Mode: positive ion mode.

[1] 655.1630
strong (>30%): 123.0437 [C7H7O2+] 141.0542 [C7H9O3+] 151.0385 [C8H7O3+] 169.0491 [C8H9O4+] 183.0647 [C9H11O4+] 193.0491 [C10H9O4+] 377.0643 [C21H13O7+] 455.0966 [C23H19O10+] 471.1001 499.1010 517.1114 [C28H21O10+] 531.1274 [C29H23O10+] 577.1320 [C30H25O12+] 595.1429 [C30H27O13+] 609.1585 [C31H29O13+] 655.1630 [precursor]
medium (5-30%): 69.0334 [C4H5O+] 155.0698 [C8H11O3+] 271.0228 349.0693 [C20H13O6+] 405.0591 [C22H13O8+] 425.0883 453.0905 461.0840 [C25H17O9+] 549.1385 [C29H25O11+] 559.1215 [C30H23O11+] 605.1275 [C31H25O13+] 637.1524 [C32H29O14+]
Call: C32H31O15+; most likely C32H30O15 as [M+H]+. No structure assigned. (p = 0.98). RT = 293 s

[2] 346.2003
strong (>30%): 158.0960 [C11H12N+] 176.1064 [C11H14NO+] 187.0749 [C12H11O2+] 204.1013 [C12H14NO2+]
medium (5-30%): 55.0544 [C4H7+] 71.0490 [C4H7O+] 83.0853 [C6H11+] 111.0801 [C7H11O+] 125.0958 [C8H13O+] 141.0694 [C11H9+] 143.0851 [C11H11+] 159.0800 [C11H11O+] 159.0994 169.0643 [C12H9O+] 219.1373 [C14H19O2+]
weak (<5%): 81.0697 [C6H9+] 109.1009 [C8H13+] 161.0956 [C11H13O+] 188.0785 189.0905 [C12H13O2+] 217.1222 [C14H17O2+] 328.1909 [C20H26NO3+]
Call: Ion formula C20H28NO4+; adduct and structure open. (p = 1.00). RT = 285 s

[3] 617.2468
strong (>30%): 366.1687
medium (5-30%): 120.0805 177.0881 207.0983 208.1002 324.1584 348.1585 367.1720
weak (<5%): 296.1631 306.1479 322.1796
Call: Not annotated. RT = 299 s

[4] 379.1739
strong (>30%): 57.0700 [C4H9+] 189.0542 [C11H9O3+] 217.0490 [C12H9O4+] 343.1529 [C20H23O5+] 361.1629 [C20H25O6+]
medium (5-30%): 71.0490 [C4H7O+] 99.1166 [C7H15+] 109.1010 [C8H13+] 135.0800 [C9H11O+] 137.0596 [C8H9O2+] 163.0747 [C10H11O2+] 167.0337 [C8H7O4+] 169.1218 [C10H17O2+] 181.0855 [C10H13O3+] 188.0695 189.0901 [C12H13O2+] 191.0697 [C11H11O3+] 205.0856 [C12H13O3+] 209.0800 [C11H13O4+] 218.0529 233.0805 [C13H13O4+] 269.1533 [C18H21O2+] 287.1632 [C18H23O3+] 297.1487 [C19H21O3+] 315.1581 [C19H23O4+] 317.1740 [C19H25O4+] 333.1678 [C19H25O5+] 379.1718 [precursor]
Call: C20H27O7+; most likely C20H26O7 as [M+H]+. No structure assigned. (p = 0.92). RT = 305 s

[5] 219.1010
strong (>30%): 160.0877 [C11H12O+•] 175.1112 [C12H15O+] 219.1008 [precursor]
medium (5-30%): 105.0696 [C8H9+] 119.0852 [C9H11+] 121.0644 [C8H9O+] 133.0644 [C9H9O+] 143.0851 [C11H11+] 147.0800 [C10H11O+] 161.0951 [C11H13O+] 173.0956 [C12H13O+] 176.1145 201.0903 [C13H13O2+]
weak (<5%): 91.0540 [C7H7+] 145.0643 [C10H9O+] 146.0722 191.1058
Call: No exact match. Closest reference: Pyrenochaetic acid C 120095, CCCC(=O)c1c(C)cc(C(=O)O)cc1OC ([M+H]+ 237.1121), shifted by -18.0106 (-H2O). Ion formula C13H15O3+. Most simply water lost: an anhydro form, or an in-source dehydration ion of the same compound, position undetermined. The scaffold is a hypothesis. RT = 299 s

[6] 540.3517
strong (>30%): 109.1009 [C8H13+] 299.1634 317.1737 319.1892 [C19H27O4+] 409.2725 [C27H37O3+] 427.2828 [C27H39O4+]
medium (5-30%): 81.0697 [C6H9+] 95.0852 [C7H11+] 107.0853 [C8H11+] 159.1161 [C12H15+] 169.1004 [C13H13+] 183.1161 [C14H15+] 195.1164 [C15H15+] 197.1320 [C15H17+] 209.1319 [C16H17+] 211.1476 [C16H19+] 223.1479 [C17H19+] 237.1628 [C18H21+] 279.2100 [C21H27+] 297.1482 [C19H21O3+] 301.1783 315.1594 337.2512 339.1946 357.2049 363.2669 [C26H35O+] 428.2877 487.3038 [C29H43O6+]
Call: C29H50NO8+; most likely C29H46O8 as [M+NH4]+. No structure assigned. (p = 0.98). RT = 290 s

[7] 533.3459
strong (>30%): 95.0854 [C7H11+] 107.0854 [C8H11+] 109.1010 [C8H13+] 145.1009 [C11H13+] 147.1165 [C11H15+] 311.1999 [C21H27O2+] 329.2102 [C21H29O3+] 419.2942 [C29H39O2+] 437.3044 [C29H41O3+] 455.3145 [C29H43O4+] 465.2990 [C30H41O4+]
medium (5-30%): 81.0697 [C6H9+] 93.0697 [C7H9+] 105.0698 [C8H9+] 119.0854 [C9H11+] 121.1010 [C9H13+] 131.0853 [C10H11+] 133.1011 [C10H13+] 135.1164 [C10H15+] 143.0853 [C11H11+] 157.1009 [C12H13+] 159.1163 [C12H15+] 169.0857 [C9H13O3+] 327.1939 [C21H27O3+] 345.2049 [C21H29O4+] 381.2776 [C26H37O2+] 447.2885 [C30H39O3+] 483.3096 [C30H43O5+]
Call: Ion formula C31H49O7+; adduct and structure open. (p = 0.98). RT = 291 s

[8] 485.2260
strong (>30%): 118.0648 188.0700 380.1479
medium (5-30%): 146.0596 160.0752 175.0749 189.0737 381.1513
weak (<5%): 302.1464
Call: Unknown. RT = 282 s

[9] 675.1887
strong (>30%): 193.0491 [C10H9O4+] 395.0745 [C21H15O8+] 455.0959 [C23H19O10+] 561.1371 [C30H25O11+] 579.1477 [C30H27O12+] 639.1682 [C32H31O14+]
medium (5-30%): 69.0334 [C4H5O+] 133.0280 [C8H5O2+] 135.0436 [C8H7O2+] 169.0491 [C8H9O4+] 183.0647 [C9H11O4+] 271.0231 377.0633 [C21H13O7+] 413.0854 [C21H17O9+] 456.0996 473.1149 501.1168 519.1271 533.1436 [C29H25O10+] 547.1218 [C29H23O11+] 565.1310 [C29H25O12+] 571.1221 [C31H23O11+] 580.1509 589.1321 [C31H25O12+] 597.1581 [C30H29O13+] 603.1480 [C32H27O12+] 621.1576 [C32H29O13+] 640.1716
Call: C32H35O16+; most likely C32H34O16 as [M+H]+. No structure assigned. (p = 0.98). RT = 290 s.
Possible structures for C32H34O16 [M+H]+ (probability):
  COC(=O)C12Oc3ccc(-c4ccc5c(c4O)C(=O)C4(O)C(O)CC(C)C(O)C4(C(=O)OC)O5)c(O)c3C(=O)C1(O)C(O)CC(C)C2O: 0.15
  COC(=O)C1(C(O)C(C)CC(=O)O)CC(=O)c2c(ccc(-c3ccc(O)c4c3OC(C(=O)OC)(C(O)C(C)CC(=O)O)CC4=O)c2O)O1: 0.07
  COC(=O)C1(C(O)C(C)CC(=O)O)CC(=O)c2c(ccc(-c3ccc4c(c3O)C(=O)CC(C(=O)OC)(C(O)C(C)CC(=O)O)O4)c2O)O1: 0.07
  other: 0.71

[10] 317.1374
strong (>30%): 299.1267 [C18H19O4+]
medium (5-30%): 271.1320 [C17H19O3+] 300.1301 317.1371 [precursor]
weak (<5%): 243.0646 [C14H11O4+] 270.0879
Call: Ion formula C18H21O5+; adduct and structure open. (p = 1.00). RT = 283 s

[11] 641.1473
strong (>30%): 455.0961 [C23H19O10+] 595.1426 [C30H27O13+] 641.1471 [precursor]
medium (5-30%): 69.0334 [C4H5O+] 123.0437 [C7H7O2+] 141.0543 [C7H9O3+] 169.0490 [C8H9O4+] 183.0646 [C9H11O4+] 193.0491 [C10H9O4+] 271.0232 377.0642 [C21H13O7+] 395.0747 [C21H15O8+] 411.0694 [C21H15O9+] 456.0989 473.1204 [C27H21O8+] 489.1163 [C27H21O9+] 501.1169 [C28H21O9+] 517.1115 [C28H21O10+] 519.1279 [C28H23O10+] 533.1431 [C29H25O10+] 535.1216 [C28H23O11+] 537.1416 561.1373 [C30H25O11+] 563.1158 [C29H23O12+] 577.1323 [C30H25O12+] 579.1476 [C30H27O12+] 581.1267 [C29H25O13+] 596.1456
Call: Tentative composition C31H29O15+. (p = 0.86). RT = 295 s

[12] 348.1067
strong (>30%): 304.1169 [C16H18NO5+] 320.1118 [C16H18NO6+]
medium (5-30%): 71.0490 [C4H7O+] 83.0853 [C6H11+] 259.0962 [C15H15O4+] 302.1013 [C16H16NO5+] 321.1150
weak (<5%): 245.0310 348.1067 [precursor]
Call: C17H18NO7+; most likely C17H17NO7 as [M+H]+. No structure assigned. (p = 0.93). RT = 294 s

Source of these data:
Species: Alternaria
Instrument: Q Exactive
Sample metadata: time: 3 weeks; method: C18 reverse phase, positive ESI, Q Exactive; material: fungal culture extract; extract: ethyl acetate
Project: Chemical and Genetic Fungal Diversity
Tags: LCMS, ALTERNARIA
